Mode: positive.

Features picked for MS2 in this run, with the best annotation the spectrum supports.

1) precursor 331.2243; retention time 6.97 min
57.0706:3[C4H9+] 67.0548:7[C5H7+] 69.0701:6[C5H9+] 71.0859:7[C5H11+] 81.0701:7[C6H9+] 83.0857:4[C6H11+] 91.0546:26[C7H7+] 93.0701:4[C7H9+] 95.0855:9[C7H11+] 105.0698:15[C8H9+] 119.0863:7[C9H11+] 122.1440:4 131.0856:9[C10H11+] 137.1783:4 145.1019:4[C11H13+ loss of C8H19NaO3] 149.0599:24[C9H9O2+ loss of C10H23NaO] 153.0852:4 187.1139:4 203.1803:5[C15H23+ loss of C4H9NaO3] 266.8750:4 331.2240:100[C19H32NaO3+ precursor]
Annotation: The ion is C19H32NaO3+. This ion alone may not settle the call. Confidence 0.93.

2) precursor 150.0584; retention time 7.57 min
56.0500:79[C3H6N+ loss of C2H6O2S] 61.0111:25[C2H5S+ loss of C3H7NO2] 67.9352:15 74.0604:10[C3H8NO+ loss of C2H4OS] 87.0043:30 87.0267:5[C4H7S+ loss of CH5NO2] 95.0309:5 100.0245:14 102.0552:28[C4H8NO2+ loss of CH4S] 104.0529:100[C4H10NS+ loss of CH2O2] 105.0033:4 105.0335:5 113.9640:14 118.0354:4 126.9718:15 128.0194:24 133.0319:80[C5H9O2S+ loss of NH3] 140.9512:6 144.9827:15 150.0586:11[C5H12NO2S+ precursor]
Annotation: The ion is C5H12NO2S+. May be an in-source fragment. Confidence 1.00.

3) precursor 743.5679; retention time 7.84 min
60.0449:6[C2H6NO+] 86.0966:80[C5H12N+] 146.9820:65[C2H5NaO4P+] 264.2684:5[C18H34N+] 349.2111:23 560.5017:100 561.5045:17 684.4947:42[C36H72NNaO7P+ loss of C3H9N] 685.5019:5 743.5711:23[C39H81N2NaO7P+ precursor]
Annotation: [M+Na]+ of SM 34:0;O3, C39H81N2O7P. Confidence 0.91.

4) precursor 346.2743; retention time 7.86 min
67.0545:6[C5H7+] 78.9434:4 81.0701:12[C6H9+] 90.9765:8 95.0857:11[C7H11+] 107.0854:7[C8H11+] 119.0852:5[C9H11+] 121.1013:8[C9H13+] 123.1386:4 131.0860:7[C10H11+] 133.1015:8[C10H13+] 135.1167:7[C10H15+] 149.0963:5[C10H13O+ loss of C12H23NO] 235.1682:5 269.2262:6[C20H29+ loss of C2H7NO2] 287.2368:15[C20H31O+ loss of C2H5NO] 305.2477:10[C20H33O2+ loss of C2H3N] 346.2749:100[C22H36NO2+ precursor]
Annotation: The ion is C22H36NO2+. Confidence 0.92.

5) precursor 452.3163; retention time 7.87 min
52.9343:5 57.0704:7[C4H9+] 89.0597:13 95.0859:6[C7H11+] 120.0809:100[C8H10N+] 121.0833:6 132.0770:6 155.0703:8[C8H11O3+] 163.1334:8[C8H19O3+] 166.0867:54[C9H12NO2+] 203.1787:10[C15H23+] 371.7145:6 411.1837:7 421.2083:12
Annotation: The ion is C29H42NO3+. Likely class: Carboxylic acids and derivatives. May be an in-source fragment. Confidence 0.99.
